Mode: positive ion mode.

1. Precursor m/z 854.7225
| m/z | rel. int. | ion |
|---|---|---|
| 285.2282 | 8 |  |
| 311.2574 | 13 | C19H35O3+ |
| 337.2726 | 11 | C21H37O3+ |
| 509.4575 | 11 | C32H61O4+ |
| 533.4511 | 94 |  |
| 535.4697 | 109 |  |
| 545.4549 | 9 | C35H61O4+ |
| 555.4348 | 21 |  |
| 557.4547 | 33 | C36H61O4+ |
| 559.4647 | 81 | C35H61NO4+• |
| 561.4841 | 33 |  |
| 569.4529 | 19 |  |
| 573.4843 | 16 |  |
| 581.4556 | 16 | C38H61O4+ |
| 583.4690 | 24 |  |
| 587.5061 | 30 | C38H67O4+ |
| 595.4691 | 28 |  |
| 597.4836 | 104 |  |
| 599.4999 | 18 |  |
| 601.5142 | 11 |  |
| 609.4930 | 13 | C40H65O4+ |
| 625.5125 | 10 |  |
| 772.6400 | 126 | C52H84O4+• |
| 819.6819 | 14 |  |
| 836.7780 | 38 |  |
| 837.6885 | 102 |  |
| 847.6711 | 25 |  |
| 854.7180 | 999 | precursor |
Interpretation: Level 4: C54H96NO6+. Retention 591 s.

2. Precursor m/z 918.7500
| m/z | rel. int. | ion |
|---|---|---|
| 203.1801 | 26 | C15H23+ |
| 243.2114 | 18 |  |
| 261.2214 | 17 |  |
| 269.2272 | 28 | C20H29+ |
| 285.2216 | 21 | C20H29O+ |
| 287.2374 | 35 | C20H31O+ |
| 335.2583 | 25 | C21H35O3+ |
| 337.2747 | 78 | C21H37O3+ |
| 339.2905 | 38 | C21H39O3+ |
| 571.4694 | 32 |  |
| 573.4863 | 133 | C37H65O4+ |
| 595.4714 | 16 |  |
| 597.4858 | 472 | C39H65O4+ |
| 599.5016 | 309 | C39H67O4+ |
| 603.5334 | 16 |  |
| 605.5458 | 31 |  |
| 617.5103 | 42 |  |
| 619.4730 | 65 | C41H63O4+ |
| 619.5272 | 40 | C39H71O5+ |
| 621.4866 | 200 | C41H65O4+ |
| 623.5019 | 265 | C41H67O4+ |
| 625.5168 | 84 | C41H69O4+ |
| 645.4799 | 28 |  |
| 647.5005 | 48 |  |
| 883.7083 | 34 |  |
| 901.7243 | 290 | C59H97O6+ loss of NH3 |
| 915.7932 | 37 |  |
| 918.7474 | 999 | precursor |
Interpretation: triacylglycerol; TG 56:9; C59H96O6; [M+NH4]+. Retention 594 s.

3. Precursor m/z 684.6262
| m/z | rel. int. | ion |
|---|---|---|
| 147.1161 | 24 |  |
| 161.1334 | 28 |  |
| 281.2484 | 24 |  |
| 299.2637 | 51 |  |
| 368.3281 | 22 |  |
| 369.3505 | 999 | C27H45+ |
| 370.3549 | 155 |  |
| 371.3623 | 120 |  |
| 411.3463 | 21 |  |
| 429.0919 | 39 |  |
| 467.4157 | 27 |  |
| 649.5934 | 24 |  |
| 667.5607 | 22 |  |
| 667.6028 | 74 | C45H79O3+ loss of NH3 |
| 684.6201 | 339 |  |
Interpretation: [M+NH4]+ of CE 18:1;O, C45H78O3. Estimated probability 0.91. Retention 595 s.

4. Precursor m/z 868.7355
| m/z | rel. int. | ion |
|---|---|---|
| 161.1332 | 54 | C12H17+ |
| 241.1957 | 79 | C18H25+ |
| 243.2110 | 65 | C18H27+ |
| 259.2064 | 129 | C18H27O+ |
| 261.2215 | 99 | C18H29O+ |
| 269.2271 | 47 | C20H29+ |
| 287.2367 | 69 | C20H31O+ |
| 311.2589 | 93 | C19H35O3+ |
| 313.2740 | 118 | C19H37O3+ |
| 337.2739 | 120 | C21H37O3+ |
| 339.2888 | 51 | C21H39O3+ |
| 521.4508 | 65 |  |
| 547.4691 | 683 |  |
| 549.4849 | 58 |  |
| 569.4544 | 237 | C37H61O4+ |
| 571.4683 | 623 |  |
| 573.4839 | 792 |  |
| 575.4989 | 893 |  |
| 595.4688 | 696 |  |
| 597.4841 | 564 |  |
| 599.5007 | 101 |  |
| 601.5176 | 73 | C39H69O4+ |
| 623.5010 | 125 | C41H67O4+ |
| 625.5161 | 74 |  |
| 833.6982 | 134 | C55H93O5+ loss of H2O + NH3 |
| 851.7061 | 762 |  |
| 865.9515 | 73 |  |
| 868.7304 | 999 |  |
Interpretation: The ion is best explained as C55H98NO6+. Retention 596 s.

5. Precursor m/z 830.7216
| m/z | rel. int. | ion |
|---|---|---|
| 261.2220 | 17 | C18H29O+ |
| 313.2743 | 21 | C19H37O3+ |
| 509.4535 | 59 |  |
| 519.4366 | 16 |  |
| 521.4534 | 45 |  |
| 531.4380 | 35 |  |
| 533.4529 | 70 |  |
| 535.4714 | 210 | C34H63O4+ |
| 537.4837 | 84 |  |
| 543.4412 | 17 | C35H59O4+ |
| 545.4526 | 54 |  |
| 547.4686 | 26 |  |
| 549.4868 | 52 | C35H65O4+ |
| 557.4538 | 110 |  |
| 559.4678 | 92 |  |
| 561.4859 | 22 | C36H65O4+ |
| 563.5016 | 25 | C36H67O4+ |
| 571.4660 | 95 |  |
| 573.4856 | 175 | C37H65O4+ |
| 575.4971 | 93 |  |
| 577.5142 | 20 |  |
| 585.4902 | 33 | C38H65O4+ |
| 587.4959 | 16 |  |
| 589.5145 | 17 |  |
| 601.5134 | 68 |  |
| 812.7776 | 131 |  |
| 813.6929 | 101 |  |
| 830.7180 | 999 | precursor |
Interpretation: [M+NH4]+ of TG 49:4, C52H92O6 (rule-based lipid annotation). Retention 598 s.

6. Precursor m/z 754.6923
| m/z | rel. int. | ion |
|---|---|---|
| 453.3928 | 74 | C28H53O4+ |
| 467.4095 | 117 | C29H55O4+ |
| 481.4252 | 603 | C30H57O4+ |
| 495.4377 | 239 |  |
| 509.4530 | 221 |  |
| 523.4720 | 64 | C33H63O4+ |
| 537.4875 | 202 | C34H65O4+ |
| 551.5029 | 179 | C35H67O4+ |
| 565.5151 | 119 |  |
| 579.5297 | 25 |  |
| 754.6913 | 999 | precursor |
Interpretation: Level 3: TG 43:0 | C46H88O6 | [M+NH4]+. Retention 600 s.

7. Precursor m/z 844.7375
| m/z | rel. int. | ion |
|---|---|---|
| 211.2065 | 32 |  |
| 237.2225 | 52 | C16H29O+ |
| 243.2117 | 40 |  |
| 245.2274 | 41 | C18H29+ |
| 261.2222 | 135 | C18H29O+ |
| 263.2379 | 112 | C18H31O+ |
| 285.2441 | 50 | C17H33O3+ |
| 311.2592 | 73 | C19H35O3+ |
| 313.2747 | 40 |  |
| 317.2490 | 43 | C21H33O2+ |
| 319.2635 | 30 |  |
| 337.2748 | 59 | C21H37O3+ |
| 339.2897 | 41 | C21H39O3+ |
| 521.4554 | 103 | C33H61O4+ |
| 545.4532 | 650 |  |
| 547.4680 | 999 |  |
| 549.4844 | 694 |  |
| 571.4690 | 601 |  |
| 573.4830 | 947 |  |
| 575.4995 | 349 |  |
| 577.5125 | 29 |  |
| 599.4986 | 855 |  |
| 601.5153 | 469 |  |
| 603.5317 | 35 |  |
| 809.6979 | 211 |  |
| 827.7059 | 781 |  |
| 842.0301 | 85 |  |
| 844.7307 | 736 |  |
Interpretation: Precursor ion composition C53H98NO6+; no structure assigned. Retention 601 s.

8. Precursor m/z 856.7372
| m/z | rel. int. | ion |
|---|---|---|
| 243.2099 | 16 | C18H27+ |
| 261.2232 | 22 | C18H29O+ |
| 299.2577 | 18 | C18H35O3+ |
| 337.2745 | 25 | C21H37O3+ |
| 339.2889 | 26 | C21H39O3+ |
| 535.4706 | 189 | C34H63O4+ |
| 537.4850 | 25 |  |
| 547.4678 | 41 |  |
| 549.4839 | 17 |  |
| 557.4535 | 77 |  |
| 559.4706 | 127 | C36H63O4+ |
| 561.4865 | 259 | C36H65O4+ |
| 563.5025 | 166 | C36H67O4+ |
| 569.4529 | 19 |  |
| 571.4697 | 91 | C37H63O4+ |
| 573.4860 | 33 | C37H65O4+ |
| 575.5031 | 58 | C37H67O4+ |
| 583.4703 | 79 | C38H63O4+ |
| 585.4866 | 67 | C38H65O4+ |
| 589.5179 | 20 | C38H69O4+ |
| 597.4865 | 139 | C39H65O4+ |
| 599.5007 | 200 |  |
| 601.5162 | 43 |  |
| 821.7028 | 27 | C54H93O5+ loss of H2O + NH3 |
| 838.7968 | 108 |  |
| 839.7075 | 195 |  |
| 853.9883 | 17 |  |
| 856.7330 | 999 | precursor |
Interpretation: Formula only (level 4): ion C54H98NO6+; adduct uncertain. Retention 601 s.

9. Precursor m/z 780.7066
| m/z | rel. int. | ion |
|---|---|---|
| 285.2419 | 14 |  |
| 313.2723 | 22 |  |
| 479.4114 | 24 | C30H55O4+ |
| 481.4239 | 227 | C30H57O4+ |
| 493.4258 | 82 | C31H57O4+ |
| 495.4376 | 121 |  |
| 507.4394 | 457 | C32H59O4+ |
| 509.4542 | 161 |  |
| 521.4544 | 212 | C33H61O4+ |
| 523.4703 | 261 | C33H63O4+ |
| 535.4698 | 229 | C34H63O4+ |
| 537.4844 | 128 |  |
| 549.4849 | 57 |  |
| 551.4995 | 47 |  |
| 563.4975 | 176 |  |
| 565.5114 | 22 |  |
| 577.5165 | 150 | C37H69O4+ |
| 591.5336 | 55 | C38H71O4+ |
| 605.5463 | 13 |  |
| 763.6757 | 13 |  |
| 780.7054 | 999 | precursor |
Interpretation: Level 3: TG 45:1 | C48H90O6 | [M+NH4]+. Retention 602 s.

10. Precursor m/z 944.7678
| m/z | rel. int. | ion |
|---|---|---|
| 201.1634 | 8 |  |
| 203.1792 | 13 | C15H23+ |
| 267.2104 | 7 |  |
| 269.2263 | 14 | C20H29+ |
| 285.2205 | 8 |  |
| 287.2379 | 14 | C20H31O+ |
| 293.2270 | 5 |  |
| 311.2385 | 13 | C22H31O+ |
| 313.2743 | 23 | C19H37O3+ |
| 337.2726 | 10 | C21H37O3+ |
| 339.2894 | 29 | C21H39O3+ |
| 361.2740 | 6 |  |
| 597.4860 | 19 | C39H65O4+ |
| 599.5013 | 163 | C39H67O4+ |
| 621.4857 | 12 | C41H65O4+ |
| 623.5005 | 247 |  |
| 625.5156 | 112 |  |
| 645.4875 | 31 | C43H65O4+ |
| 647.5030 | 17 | C43H67O4+ |
| 649.5146 | 24 |  |
| 671.4990 | 46 |  |
| 909.7277 | 7 |  |
| 927.7378 | 86 |  |
| 941.7129 | 8 |  |
| 944.7635 | 999 | precursor |
Interpretation: Precursor ion composition C61H102NO6+; no structure assigned. Retention 604 s.

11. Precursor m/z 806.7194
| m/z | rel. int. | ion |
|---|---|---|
| 285.2455 | 12 |  |
| 311.2606 | 17 |  |
| 313.2734 | 29 | C19H37O3+ |
| 339.2899 | 15 |  |
| 495.4415 | 18 |  |
| 507.4382 | 171 |  |
| 509.4538 | 162 |  |
| 519.4371 | 44 |  |
| 521.4516 | 108 |  |
| 523.4706 | 51 | C33H63O4+ |
| 533.4539 | 300 |  |
| 535.4712 | 209 | C34H63O4+ |
| 537.4859 | 35 | C34H65O4+ |
| 547.4711 | 138 | C35H63O4+ |
| 549.4857 | 464 | C35H65O4+ |
| 551.5013 | 30 | C35H67O4+ |
| 561.4862 | 177 | C36H65O4+ |
| 563.4970 | 111 |  |
| 575.5013 | 58 | C37H67O4+ |
| 577.5168 | 189 | C37H69O4+ |
| 589.5178 | 37 | C38H69O4+ |
| 591.5298 | 16 |  |
| 603.5316 | 17 |  |
| 789.6975 | 22 | C50H93O6+ loss of NH3 |
| 806.7186 | 999 | precursor |
Interpretation: triacylglycerol; TG 47:2; C50H92O6; [M+NH4]+. Sum composition; the individual chains are not resolved. Retention 606 s.

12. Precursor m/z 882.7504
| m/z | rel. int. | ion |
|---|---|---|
| 269.2271 | 11 | C20H29+ |
| 285.2198 | 13 |  |
| 287.2382 | 15 | C20H31O+ |
| 299.2578 | 12 | C18H35O3+ |
| 325.2739 | 10 | C20H37O3+ |
| 339.2888 | 16 | C21H39O3+ |
| 535.4767 | 11 |  |
| 561.4849 | 225 |  |
| 563.5007 | 192 |  |
| 573.4850 | 17 |  |
| 575.5038 | 19 | C37H67O4+ |
| 583.4708 | 34 | C38H63O4+ |
| 585.4816 | 45 |  |
| 587.5007 | 34 |  |
| 589.5158 | 20 |  |
| 595.4705 | 22 | C39H63O4+ |
| 597.4830 | 52 |  |
| 599.5046 | 11 | C39H67O4+ |
| 609.4836 | 47 |  |
| 611.5054 | 25 | C40H67O4+ |
| 623.4987 | 57 |  |
| 625.5170 | 37 | C41H69O4+ |
| 800.6794 | 44 | C50H90NO6+ loss of C6H10 |
| 847.7197 | 11 | C56H95O5+ loss of H2O + NH3 |
| 864.8147 | 75 |  |
| 865.7215 | 122 |  |
| 875.7043 | 20 |  |
| 882.7496 | 999 | precursor |
Interpretation: Formula only (level 4): ion C56H100NO6+; adduct uncertain. Retention 606 s.

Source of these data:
Organism: Homo sapiens
Study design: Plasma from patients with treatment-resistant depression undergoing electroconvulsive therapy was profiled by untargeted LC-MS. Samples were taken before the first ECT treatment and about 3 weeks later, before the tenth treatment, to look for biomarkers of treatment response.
Run details: time: about 3 weeks, before tenth ECT; clinical group: treatment-resistant depression; treatment: electroconvulsive therapy; method: QTOF positive mode; material: blood plasma
Data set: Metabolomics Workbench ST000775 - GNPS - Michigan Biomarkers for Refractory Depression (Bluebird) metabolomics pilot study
